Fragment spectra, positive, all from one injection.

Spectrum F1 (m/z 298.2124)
- dominant, above 50% of base peak: 110.0712 [C5H8N3+ loss of C10H20O3] 298.2118 [C15H28N3O3+ (precursor)]
- intermediate, 10-50%: 95.0603 [C5H7N2+] 156.0768 [C6H10N3O2+ loss of C9H18O] 252.2064 [C14H26N3O+ loss of CH2O2]
- minor, below 10%: 69.0701 112.0868 [C5H10N3+ loss of C10H18O3] 218.1537
Interpretation: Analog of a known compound (CCCCCC(CC)NC(Cc1cnc[nH]1)C(=O)O); mass difference +30.0106, +CH2O. Ion C15H28N3O3+, neutral C15H27N3O3. RT = 2.5 min

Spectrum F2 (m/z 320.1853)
- dominant, above 50% of base peak: 320.1856 [C18H26NO4+ (precursor)]
- intermediate, 10-50%: 220.1334 [C13H18NO2+ loss of C5H8O2]
- minor, below 10%: 55.0546 [C4H7+] 74.0607 [C3H8NO+] 81.0787 91.0546 [C7H7+] 101.0596 [C5H9O2+]
Interpretation: The ion is C18H26NO4+. Estimated probability 0.98. RT = 2.6 min

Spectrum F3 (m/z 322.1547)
- dominant, above 50% of base peak: 84.0806 [C5H10N+] 222.1021 [C14H12N3+ loss of C5H8O2] 322.1539 [C19H20N3O2+ (precursor)]
- intermediate, 10-50%: 176.0704 [C10H10NO2+ loss of C9H10N2]
- minor, below 10%: 55.0548 [C4H7+] 76.0578 80.0052 85.1214 101.0595 [C5H9O2+] 251.9644 265.8013 277.1539
Interpretation: Formula only (level 4): C19H19N3O2, [M+H]+. RT = 2.6 min

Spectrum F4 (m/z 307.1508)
- dominant, above 50% of base peak: 307.1515 [C15H24NaO5+ (precursor)]
- intermediate, 10-50%: 263.1608 [C14H24NaO3+ loss of CO2]
- minor, below 10%: 72.9007 227.0579 241.9864 248.2976
Interpretation: The ion is C15H24NaO5+. Estimated probability 0.96. RT = 3.0 min

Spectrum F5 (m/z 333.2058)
- dominant, above 50% of base peak: 193.1220 [C12H17O2+ loss of C8H12O2] 333.2057 [C20H29O4+ (precursor)]
- intermediate, 10-50%: 147.1170 [C11H15+ loss of C9H14O4] 269.1903 [C19H25O+ loss of CH2O2 + H2O] 315.1956 [C20H27O3+ loss of H2O]
- minor, below 10%: 105.0697 [C8H9+] 119.0855 [C9H11+] 175.1115 [C12H15O+ loss of C8H14O3] 251.1800 [C19H23+ loss of CH6O4] 287.2005 [C19H27O2+ loss of CH2O2]
Interpretation: The ion is C20H29O4+. Estimated probability 1.00. RT = 3.2 min

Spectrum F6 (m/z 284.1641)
- dominant, above 50% of base peak: 184.1120 [C13H14N+ loss of C5H8O2] 284.1639 [C18H22NO2+ (precursor)]
- intermediate, 10-50%: 55.0547 [C4H7+] 107.0492 [C7H7O+ loss of C11H15NO] 225.0904 [C15H13O2+ loss of C3H9N] 249.0911 266.1866 267.1008
- minor, below 10%: 78.9763 83.0492 [C5H7O+] 108.0526 207.0809 [C15H11O+ loss of C3H11NO] 221.0955 [C16H13O+ loss of C2H9NO] 227.1461
Interpretation: The ion is C18H22NO2+. Estimated probability 0.98. RT = 3.2 min

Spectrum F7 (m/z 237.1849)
- dominant, above 50% of base peak: 95.0854 [C7H11+ loss of C8H14O2] 109.1011 [C8H13+ loss of C7H12O2] 121.1010 [C9H13+ loss of C6H12O2] 237.1838 [C15H25O2+ (precursor)]
- intermediate, 10-50%: 67.0546 [C5H7+ loss of C10H18O2] 81.0701 [C6H9+ loss of C9H16O2] 107.0857 [C8H11+ loss of C7H14O2] 123.1167 [C9H15+ loss of C6H10O2] 177.1643 [C13H21+ loss of C2H4O2] 219.1741 [C15H23O+ loss of H2O]
- minor, below 10%: 53.0554 83.0858 [C6H11+ loss of C9H14O2] 93.0699 [C7H9+ loss of C8H16O2] 97.1012 [C7H13+ loss of C8H12O2] 107.8605 112.9686 137.1323 [C10H17+ loss of C5H8O2] 139.1107 [C9H15O+ loss of C6H10O] 149.1336 150.8380 177.1268 [C12H17O+ loss of C3H8O] 181.1217 [C11H17O2+ loss of C4H8] 211.2672 231.8434
Interpretation: The ion is C15H25O2+. Estimated probability 1.00. RT = 3.5 min

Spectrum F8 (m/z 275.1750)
- dominant, above 50% of base peak: 150.0912 [C9H12NO+ loss of C7H11NO]
- intermediate, 10-50%: 126.0913 [C7H12NO+ loss of C9H11NO] 275.1765 [C16H23N2O2+ (precursor)]
- minor, below 10%: 55.0550 83.0858 [C6H11+ loss of C10H12N2O2] 108.0812 [C7H10N+ loss of C9H13NO2] 133.1017 233.1647 [C14H21N2O+ loss of C2H2O]
Interpretation: Tentative composition C16H23N2O2+. Estimated probability 0.73. RT = 3.7 min

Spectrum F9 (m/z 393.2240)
- dominant, above 50% of base peak: 393.2243 [C20H34NaO6+ (precursor)]
- intermediate, 10-50%: 375.2143 [C20H32NaO5+ loss of H2O]
- minor, below 10%: 53.0056 64.0801 301.0249
Interpretation: The ion is C20H34NaO6+. Estimated probability 0.92. RT = 3.9 min.
Candidates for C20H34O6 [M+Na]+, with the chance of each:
27% Kalmanol, CC1(O)CC2(O)CC(O)C3(O)C(CC(O)C3(C)C)C(C)(O)C3CCC1C32
13% grayanotoxin III, CC1(O)CC23CC(O)C4(O)C(CC(O)C4(C)C)C(C)(O)C2CCC1C3O
60% something else

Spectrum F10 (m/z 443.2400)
- dominant, above 50% of base peak: 443.2399 [C24H36NaO6+ (precursor)]
- intermediate, 10-50%: 403.2461 425.2306 [C24H34NaO5+ loss of H2O]
- minor, below 10%: 91.9124 119.0854 [C9H11+] 309.0401
Interpretation: The ion is C24H36NaO6+. Estimated probability 0.95. RT = 4.0 min

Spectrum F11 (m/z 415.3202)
- dominant, above 50% of base peak: 415.3203 [C27H43O3+ (precursor)]
- intermediate, 10-50%: 81.0702 [C6H9+] 107.0857 [C8H11+] 109.1010 [C8H13+] 145.1015 [C11H13+] 147.1175 [C11H15+] 157.1014 [C12H13+] 159.1166 [C12H15+] 171.1172 [C13H15+] 173.1329 [C13H17+] 253.1947 [C19H25+ loss of C8H18O3] 379.2995 [C27H39O+ loss of 2 H2O] 397.3103 [C27H41O2+ loss of H2O]
- minor, below 10%: 67.0547 [C5H7+] 69.0702 [C5H9+] 93.0700 [C7H9+] 95.0856 [C7H11+] 119.0854 [C9H11+] 121.1011 [C9H13+] 133.1019 [C10H13+] 135.1165 [C10H15+] 185.1326 [C14H17+] 197.1327 199.1485 [C15H19+] 211.1483 [C16H19+] 255.2118 271.2069 285.2236
Interpretation: Level 3: related to the [M+H-H2O]+ ion of cholestan-6-oxo-3,5-diol (LMST01010126), CC(C)CCCC(C)C1CCC2C3CC(=O)C4(O)CC(O)CCC4(C)C3CCC12C, with +O -H2 (+13.9793 Da). That gives C27H43O3+. The scaffold is a hypothesis. RT = 4.0 min

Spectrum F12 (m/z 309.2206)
- dominant, above 50% of base peak: 309.2209 [C22H29O+ (precursor)]
- intermediate, 10-50%: 251.1794 [C19H23+ loss of C3H6O] 281.2255 [C21H29+ loss of CO] 291.2105 [C22H27+ loss of H2O]
- minor, below 10%: 81.0701 [C6H9+] 93.0700 [C7H9+] 105.0698 [C8H9+] 107.0855 [C8H11+] 109.1013 [C8H13+] 131.0857 [C10H11+ loss of C12H18O] 145.1010 [C11H13+ loss of C11H16O] 147.1164 [C11H15+ loss of C11H14O] 157.1019 [C12H13+ loss of C10H16O] 159.1167 [C12H15+ loss of C10H14O] 171.1167 [C13H15+ loss of C9H14O] 185.1326 [C14H17+ loss of C8H12O] 197.1321 [C15H17+ loss of C7H12O] 199.1478 [C15H19+ loss of C7H10O] 211.1482 [C16H19+ loss of C6H10O] 213.1638 [C16H21+ loss of C6H8O] 225.1647 235.1475 [C18H19+ loss of C4H10O] 237.1649 249.1639 [C19H21+ loss of C3H8O] 253.1953 [C19H25+ loss of C3H4O] 263.0817 281.0909 282.2296
Interpretation: The ion is C22H29O+. Estimated probability 0.93. RT = 4.0 min

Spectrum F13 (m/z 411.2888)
- dominant, above 50% of base peak: 411.2892 [C27H39O3+ (precursor)]
- intermediate, 10-50%: 81.0703 [C6H9+] 95.0858 [C7H11+] 145.1015 [C11H13+] 157.1017 [C12H13+] 159.1177 211.1485 [C16H19+]
- minor, below 10%: 85.9457 91.9118 93.0699 [C7H9+] 105.0704 [C8H9+] 106.9672 109.1013 [C8H13+] 119.0855 [C9H11+] 121.1013 [C9H13+] 131.0858 [C10H11+] 143.0856 [C11H11+] 149.1330 [C11H17+] 169.1009 [C13H13+] 171.1164 [C13H15+] 185.1328 [C14H17+] 195.1177 209.1341 225.1644 [C17H21+ loss of C10H18O3] 237.1652 251.1794 [C19H23+ loss of C8H16O3] 259.9425 393.2776 [C27H37O2+ loss of H2O]
Interpretation: The ion is C27H39O3+. Class: Steroids and steroid derivatives. Estimated probability 1.00. RT = 4.1 min

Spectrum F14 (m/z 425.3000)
- dominant, above 50% of base peak: 84.0807 [C5H10N+] 96.0443 [C5H6NO+]
- intermediate, 10-50%: 95.0855 [C7H11+] 107.0855 [C8H11+] 109.1013 [C8H13+] 111.0805 [C7H11O+] 119.0856 [C9H11+] 121.1011 [C9H13+] 145.1011 [C11H13+] 159.1170 [C12H15+] 161.0960 [C11H13O+] 173.1325 [C13H17+] 187.1482 [C14H19+] 278.2108 [C17H28NO2+ loss of C6H13NO3] 355.2638
- minor, below 10%: 105.0700 [C8H9+] 123.0803 [C8H11O+] 133.1008 [C10H13+] 135.0807 [C9H11O+] 147.0804 [C10H11O+] 161.1322 [C12H17+] 163.1483 [C12H19+] 171.1168 [C13H15+] 175.1482 [C13H19+] 201.1276 [C14H17O+] 215.1427 [C15H19O+] 379.2959 [C22H39N2O3+ loss of CH2O2] 407.2951
Interpretation: Level 4: C23H40N2O5 | [M+H]+. RT = 4.3 min

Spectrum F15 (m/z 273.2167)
- dominant, above 50% of base peak: 105.0656 [C3H9N2O2+ loss of C11H20O] 256.1902 [C14H26NO3+ loss of NH3]
- intermediate, 10-50%: 59.0607 [C2H7N2+] 88.0392 [C3H6NO2+ loss of C11H23NO] 95.0853 [C7H11+ loss of C7H18N2O3] 210.1850 [C13H24NO+ loss of CH5NO2] 227.2116 [C13H27N2O+ loss of CH2O2] 273.2187 [C14H29N2O3+ (precursor)]
- minor, below 10%: 81.0703 [C6H9+ loss of C8H20N2O3] 109.1016 [C8H13+ loss of C6H16N2O3] 151.1487 255.2084 257.1944
Interpretation: Ion C14H29N2O3+, likely [M+H]+ of C14H28N2O3; structure open. Class: Carboxylic acids and derivatives. Estimated probability 0.99. RT = 4.3 min

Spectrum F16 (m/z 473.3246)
- dominant, above 50% of base peak: 473.3254 [C29H45O5+ (precursor)]
- intermediate, 10-50%: 119.0850 [C9H11+] 145.1010 [C11H13+] 159.1166 [C12H15+] 161.1324 [C12H17+] 175.1478 [C13H19+]
- minor, below 10%: 91.9113 93.0693 [C7H9+] 95.0853 [C7H11+] 97.0643 [C6H9O+] 98.1285 105.0703 [C8H9+] 107.0854 [C8H11+] 109.1012 [C8H13+] 121.1007 [C9H13+] 131.0862 [C10H11+] 147.1164 [C11H15+] 187.1474 [C14H19+] 197.1307 199.1480 [C15H19+] 455.3141 [C29H43O4+ loss of H2O]
Interpretation: The ion is C29H45O5+. Estimated probability 0.95. RT = 4.4 min

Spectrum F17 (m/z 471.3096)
- dominant, above 50% of base peak: 471.3086 [C29H43O5+ (precursor)]
- intermediate, 10-50%: 107.0850 [C8H11+] 119.0854 [C9H11+] 159.1163 [C12H15+] 185.1321 [C14H17+]
- minor, below 10%: 64.0849 73.9600 81.0700 [C6H9+] 95.0854 [C7H11+] 109.1010 [C8H13+] 123.0808 [C8H11O+] 145.1006 [C11H13+] 147.1167 [C11H15+] 163.1480 [C12H19+] 171.1167 [C13H15+] 173.1321 [C13H17+] 175.1483 [C13H19+] 187.1476 [C14H19+] 201.1259 201.1647 215.1435 [C15H19O+] 221.1542 [C14H21O2+] 262.2188 453.3015
Interpretation: The ion is C29H43O5+. Estimated probability 0.99. RT = 4.4 min

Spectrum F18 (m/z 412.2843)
- dominant, above 50% of base peak: 76.0395 [C2H6NO2+] 209.1324 [C16H17+] 337.2517 [C24H33O+ loss of C2H5NO2] 412.2837 [C26H38NO3+ (precursor)]
- intermediate, 10-50%: 81.0701 [C6H9+] 95.0857 [C7H11+] 105.0704 [C8H9+] 107.0859 [C8H11+] 109.1014 [C8H13+] 119.0859 [C9H11+] 131.0858 [C10H11+] 133.1011 [C10H13+] 135.1169 [C10H15+] 143.0860 [C11H11+] 145.1013 [C11H13+] 147.1171 [C11H15+] 157.1019 [C12H13+] 158.0808 [C7H12NO3+] 159.1170 [C12H15+] 185.1327 [C14H17+] 199.1485 [C15H19+] 211.1481 [C16H19+] 213.1646 225.1646 227.1442 227.1799 [C17H23+ loss of C9H15NO3] 319.2413 [C24H31+ loss of C2H7NO3] 338.2563
Interpretation: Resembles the [M+H-2H2O]+ spectrum of glycodeoxycholic acid (CC(CCC(=O)NCC(=O)O)C1CCC2C3CCC4CC(O)CCC4(C)C3CC(O)C12C, m/z 414.3003); the precursor differs by -H2. That gives C26H38NO3+. Treat the relationship as a lead only. RT = 4.5 min

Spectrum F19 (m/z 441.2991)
- dominant, above 50% of base peak: 95.0854 [C7H11+] 107.0855 [C8H11+] 119.0856 [C9H11+] 133.1010 [C10H13+] 145.1012 [C11H13+] 147.1165 [C11H15+] 159.1165 [C12H15+] 161.1324 [C12H17+] 173.1321 [C13H17+] 175.1484 [C13H19+] 187.1483 [C14H19+] 199.1481 [C15H19+]
- intermediate, 10-50%: 81.0699 [C6H9+] 83.0493 [C5H7O+] 105.0694 [C8H9+] 109.1009 [C8H13+] 121.1012 [C9H13+] 131.0854 [C10H11+] 135.1166 [C10H15+] 149.0960 [C10H13O+] 149.1327 [C11H17+] 157.1013 [C12H13+] 171.1166 [C13H15+] 201.1642 [C15H21+] 203.1433 [C14H19O+] 205.1581 [C14H21O+] 217.1586 [C15H21O+] 441.2977 [C28H41O4+ (precursor)]
Interpretation: The ion is C28H41O4+. Estimated probability 1.00. RT = 4.5 min

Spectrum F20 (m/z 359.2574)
- dominant, above 50% of base peak: 341.2470 [C23H33O2+ loss of H2O]
- intermediate, 10-50%: 342.2503 359.2582 [C23H35O3+ (precursor)]
- minor, below 10%: 50.0795 69.9113 81.0700 [C6H9+] 86.9527 93.0697 [C7H9+] 107.0853 [C8H11+] 135.1166 [C10H15+] 147.1170 [C11H15+] 159.1166 [C12H15+] 171.1168 [C13H15+ loss of C10H20O3] 173.1316 [C13H17+ loss of C10H18O3] 177.9127 213.1633 [C16H21+ loss of C7H14O3] 281.2242 323.2368 [C23H31O+ loss of 2 H2O] 341.2079
Interpretation: The ion is C23H35O3+. Estimated probability 0.99. RT = 4.6 min

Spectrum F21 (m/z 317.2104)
- dominant, above 50% of base peak: 317.2102 [C20H29O3+ (precursor)]
- intermediate, 10-50%: 253.1960 299.1997 [C20H27O2+ loss of H2O]
- minor, below 10%: 53.0149 81.0700 [C6H9+] 95.0859 [C7H11+] 109.1011 [C8H13+] 145.1014 [C11H13+ loss of C9H16O3] 167.9201 173.1329 [C13H17+ loss of C7H12O3] 271.2050 [C19H27O+ loss of CH2O2]
Interpretation: The ion is C20H29O3+. Estimated probability 0.99. RT = 4.6 min.
Candidates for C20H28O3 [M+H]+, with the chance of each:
4% CC(C)c1ccc2c(c1)C(O)CC1C(C)(C(=O)O)CCCC21C
4% C=C1CC23CC1CCC2C1(C)CCCCC2C(=O)OC(C21)C3O
3% C=CC1(C)CC2CCC3C(C)(C(=O)O)CCCC3(C)C2=CC1=O
3% CC1(C(=O)O)CCCC2(C)C3=CCC4CC3(C=C4CO)CCC12
86% something else

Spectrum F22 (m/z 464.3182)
- dominant, above 50% of base peak: 75.0265 [C3H7S+]
- intermediate, 10-50%: 92.0527 [C3H10NS+] 126.0218
- minor, below 10%: 208.0642 337.2518 [C24H33O+ loss of C3H13NO2S] 339.2683 416.3161
Interpretation: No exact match. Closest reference: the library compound, CSCCNC1CCC2(C)C(C1)CC(O)C1C2CC(O)C2(C)C(C(C)CCC(=O)O)CCC12 ([M+H]+ 482.3299), shifted by -18.0106 (-H2O). That gives C27H46NO3S+. The link is tentative. RT = 4.7 min

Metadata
Organism: Rattus
Mass spectrometer: Q Exactive
Preparation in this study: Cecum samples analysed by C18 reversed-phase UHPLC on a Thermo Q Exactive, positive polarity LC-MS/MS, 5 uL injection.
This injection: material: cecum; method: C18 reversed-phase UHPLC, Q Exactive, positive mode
Title: SEED - Rat Cecum
Accession: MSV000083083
